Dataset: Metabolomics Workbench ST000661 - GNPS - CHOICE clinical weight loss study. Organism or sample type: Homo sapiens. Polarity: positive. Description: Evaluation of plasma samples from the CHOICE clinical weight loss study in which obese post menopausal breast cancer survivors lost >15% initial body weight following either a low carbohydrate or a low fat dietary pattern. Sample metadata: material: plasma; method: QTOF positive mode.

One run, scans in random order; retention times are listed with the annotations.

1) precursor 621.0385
m=621.039;h=100 = C17H21BrF3N6O11+ precursor
m=603.029;h=58 = C17H19BrF3N6O10+ loss of H2O
m=445.019;h=6
m=427.011;h=94
m=324.907;h=20
m=232.983;h=9
Assignment: Formula C17H20BrF3N6O11 ([M+H]+), rings plus double bonds: 9. No structure assigned. Elutes at 702 s.

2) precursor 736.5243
m=734.236;h=3
m=359.253;h=3
m=186.077;h=11
m=185.076;h=28
m=184.074;h=100 = C5H15NO4P+
m=125.001;h=4 = C2H6O4P+
Assignment: Lipid: PC O-34:6 (C42H74NO7P, [M+H]+). Elutes at 392 s.

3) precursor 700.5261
m=700.523;h=100 = C39H75NO7P+ precursor
m=682.524;h=4
m=559.506;h=12
m=460.279;h=7
m=364.261;h=32 = C18H39NO4P+
m=337.273;h=82 = C21H37O3+
m=266.283;h=3
Assignment: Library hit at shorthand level: PE O-34:3 | C39H74NO7P | [M+H]+. Elutes at 401 s.

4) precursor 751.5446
m=751.547;h=14 = C40H80O10P+ precursor
m=610.528;h=11
m=579.533;h=100 = C37H71O4+
m=184.073;h=9
Assignment: Composition C40H80O10P+; not identified further. Confidence 1.00. Elutes at 384 s.

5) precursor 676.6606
m=658.753;h=4
m=658.647;h=100 = C44H84NO2+ loss of H2O
m=640.639;h=14 = C44H82NO+ loss of 2 H2O
m=628.630;h=6
m=310.324;h=9
m=292.306;h=8
m=290.279;h=4
m=282.281;h=15
m=264.269;h=68 = C18H34N+
m=252.274;h=8
Assignment: [M+H]+ of Cer 18:1;O2/26:1, C44H85NO3 (rule-based lipid annotation). Elutes at 536 s.

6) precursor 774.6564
m=774.662;h=100 = C46H89NNaO6+ precursor
m=772.120;h=1
m=769.641;h=4
m=756.653;h=13
m=756.558;h=5
m=551.504;h=42
m=501.393;h=16 = C30H54NaO4+
m=185.072;h=2
m=184.075;h=12
m=161.132;h=5 = C12H17+
Assignment: Composition C46H89NNaO6+; not identified further. Another ion of the same compound would help confirm this. Confidence 0.96. Elutes at 575 s.

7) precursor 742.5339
m=742.540;h=100 = C39H78NNaO8P+ precursor
m=699.503;h=10
m=601.536;h=5 = C36H74O4P+
m=601.518;h=6 = C37H70NaO4+
m=580.535;h=21
m=579.556;h=1
m=579.531;h=10 = C35H72NaO4+
m=328.296;h=1
m=219.180;h=1
m=184.083;h=2
m=184.071;h=3
m=164.011;h=2
m=120.966;h=2
m=57.076;h=1
Assignment: Composition C39H78NNaO8P+; not identified further. Confidence 0.92. Elutes at 440 s.

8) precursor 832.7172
m=832.712;h=100 = C48H99NO7P+ precursor
m=830.081;h=1
m=773.501;h=2
m=772.608;h=2
m=649.515;h=3 = C36H74O7P+
m=627.551;h=1
m=184.073;h=19 = C5H15NO4P+
Assignment: ether phosphatidylcholine; PC O-40:0; C48H98NO7P; [M+H]+. Elutes at 543 s.

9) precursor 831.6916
m=831.692;h=100 = C47H96N2O7P+ precursor
m=829.062;h=2
m=813.687;h=2 = C47H94N2O6P+ loss of H2O
m=772.481;h=3
m=669.646;h=1
m=185.081;h=2 = C9H13O4+
m=184.073;h=30 = C5H15NO4P+
m=125.004;h=1
Assignment: C47H96N2O7P+; most likely C47H95N2O7P as [M+H]+. No structure assigned. Confidence 0.92. Elutes at 483 s.

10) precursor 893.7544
m=893.756;h=59 = C56H102NaO6+ precursor
m=577.517;h=100
m=575.682;h=3
m=551.500;h=84 = C33H68NaO4+
m=549.766;h=3
m=549.484;h=3
m=265.251;h=6 = C16H34NaO+
m=239.234;h=7
Assignment: Tentative composition C56H102NaO6+. Elutes at 634 s.

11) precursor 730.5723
m=730.577;h=100 = C41H81NO7P+ precursor
m=589.554;h=10 = C39H73O3+
m=392.291;h=28
m=339.290;h=45 = C21H39O3+
m=307.299;h=2 = C21H39O+
m=294.317;h=5 = C20H40N+
m=184.071;h=2
Assignment: Composition C41H81NO7P+; not identified further. Likely class: Glycerophospholipids. Confidence 1.00. Elutes at 465 s.

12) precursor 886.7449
m=886.748;h=100 = C55H100NO7+ precursor
m=869.720;h=18 = C55H97O7+ loss of NH3
m=858.733;h=4 = C54H98O7+•
m=851.707;h=6
m=615.493;h=10
m=613.489;h=4
m=601.517;h=11 = C39H69O4+
m=599.505;h=20 = C39H67O4+
m=591.497;h=8 = C37H67O5+
m=589.483;h=27 = C37H65O5+
m=587.473;h=16
m=575.496;h=3
m=573.486;h=5 = C37H65O4+
m=184.077;h=6 = C12H10NO+
Assignment: Composition C55H100NO7+; not identified further. Confidence 0.98. Elutes at 546 s.

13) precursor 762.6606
m=762.658;h=100 = C47H88NO6+ precursor
m=575.495;h=9
m=573.486;h=8 = C37H65O4+
m=549.498;h=7
m=547.490;h=5
m=547.466;h=16
m=545.461;h=5
m=517.426;h=13 = C33H57O4+
m=491.408;h=7 = C31H55O4+
m=489.388;h=9
m=467.411;h=9 = C29H55O4+
m=465.390;h=14
m=463.374;h=7
m=184.073;h=11 = C9H12O4+•
Assignment: Precursor ion composition C47H88NO6+; no structure assigned. Elutes at 560 s.

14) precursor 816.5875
m=816.592;h=100 = C46H84NNaO7P+ precursor
m=813.974;h=1
m=758.576;h=17
m=758.544;h=4 = C43H78NNaO6P+ loss of C3H6O
m=675.533;h=2
m=602.520;h=2
m=529.352;h=2
m=504.329;h=2
m=185.206;h=1
m=184.073;h=27
Assignment: Composition C46H84NNaO7P+; not identified further. Another ion of the same compound would help confirm this. Confidence 0.96. Elutes at 383 s.

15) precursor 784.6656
m=784.660;h=51 = C46H90NO8+ precursor
m=766.653;h=100 = C46H88NO7+ loss of H2O
m=643.602;h=4 = C43H79O3+
m=622.613;h=6 = C40H80NO3+
m=604.601;h=42 = C40H78NO2+
m=586.590;h=13
m=264.268;h=22 = C18H34N+
m=236.237;h=3
m=184.073;h=17 = C9H12O4+•
Assignment: Level 4: C46H89NO8 | [M+H]+. Elutes at 475 s.

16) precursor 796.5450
m=796.545;h=100 = C42H80NNaO9P+ precursor
m=794.090;h=1
m=794.061;h=1
m=738.550;h=1
m=737.474;h=12 = C39H71NaO9P+ loss of C3H9N
m=711.574;h=1
m=711.533;h=2
m=613.479;h=12
m=591.493;h=1 = C37H68O3P+
m=502.334;h=1
m=494.326;h=1 = C24H49NO7P+
m=465.233;h=2
m=184.074;h=1
m=146.982;h=1 = C2H5NaO4P+
Assignment: [M+Na]+ of PC 34:2;O, C42H80NO9P. Confidence 0.93. Elutes at 330 s.

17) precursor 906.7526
m=906.753;h=100 = C58H100NO6+ precursor
m=889.730;h=8 = C58H97O6+ loss of NH3
m=647.502;h=10 = C43H67O4+
m=621.488;h=2
m=609.490;h=9 = C40H65O4+
m=561.487;h=41 = C36H65O4+
m=311.238;h=3 = C22H31O+
m=293.229;h=1
Assignment: [M+NH4]+ of TG 55:8, C58H96O6 (rule-based lipid annotation). Elutes at 596 s.

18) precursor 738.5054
m=738.510;h=50 = C41H73NO8P+ precursor
m=679.492;h=5
m=597.488;h=100 = C39H65O4+
m=549.493;h=7
m=184.072;h=9
Assignment: Composition C41H73NO8P+; not identified further. Confidence 0.97. Elutes at 362 s.

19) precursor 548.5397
m=548.539;h=100 = C36H70NO2+ precursor
m=530.556;h=1
m=530.538;h=2
m=530.521;h=4
m=518.515;h=3
m=282.279;h=5 = C18H36NO+
m=264.268;h=39 = C18H34N+
m=254.244;h=3
m=252.269;h=4 = C17H34N+
m=236.236;h=21
m=224.237;h=3 = C15H30N+
Assignment: Fragments are those of a ceramide. Mass fits Cer 36:1;O2, C36H71NO3, as [M+H-H2O]+. Only the total of carbons and double bonds is known. Elutes at 447 s.

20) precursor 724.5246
m=724.523;h=100 = C41H75NO7P+ precursor
m=706.523;h=3
m=583.505;h=14
m=484.282;h=3 = C25H43NO6P+
m=364.260;h=30 = C18H39NO4P+
m=361.273;h=55 = C23H37O3+
m=279.266;h=2
m=269.225;h=2
m=266.283;h=4 = C18H36N+
m=203.179;h=3
Assignment: [M+H]+ of PE O-36:5, C41H74NO7P; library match, given at the level the spectrum supports. Elutes at 399 s.

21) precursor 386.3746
m=369.354;h=100 = C27H45+ loss of NH3
m=175.143;h=8
m=161.133;h=12 = C12H17+
m=147.117;h=10 = C11H15+
m=135.124;h=7
m=133.126;h=6
m=121.102;h=3
m=119.084;h=6
m=109.102;h=6 = C8H13+
m=105.078;h=4
Assignment: Composition C27H48N+; not identified further. Likely class: Steroids and steroid derivatives. Confidence 1.00. Elutes at 633 s.

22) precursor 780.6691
m=780.670;h=100 = C47H90NO7+ precursor
m=778.189;h=1
m=762.620;h=1
m=721.471;h=2
m=618.612;h=5 = C45H78+•
m=602.623;h=3 = C41H80NO+
m=600.607;h=8 = C41H78NO+
m=597.486;h=1
m=588.593;h=1
m=361.270;h=1
m=264.269;h=17 = C18H34N+
m=252.296;h=1
m=250.255;h=2 = C17H32N+
m=184.073;h=3 = C9H12O4+•
Assignment: C47H90NO7+; most likely C47H91NO8 as [M+H-H2O]+. No structure assigned. Confidence 0.93. Elutes at 490 s.

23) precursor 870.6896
m=870.694;h=100 = C50H97NO8P+ precursor
m=854.709;h=3
m=854.679;h=1
m=852.530;h=1
m=812.630;h=2
m=794.690;h=1
m=632.619;h=1
m=264.267;h=1
m=184.074;h=19 = C5H15NO4P+
m=59.066;h=1
Assignment: [M+H]+ of PC 42:2, C50H96NO8P (rule-based lipid annotation). Only the total of carbons and double bonds is known. Elutes at 498 s.

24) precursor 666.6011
m=666.599;h=39 = C41H80NO5+ precursor
m=649.577;h=13 = C41H77O5+ loss of NH3
m=648.632;h=8
m=648.609;h=3
m=631.603;h=11
m=631.564;h=100 = C41H75O4+ loss of H2O + NH3
m=367.317;h=19
m=339.293;h=29 = C24H37N+•
m=265.277;h=7
m=184.078;h=11
Assignment: Composition C41H80NO5+; not identified further. Confidence 1.00. Elutes at 512 s.
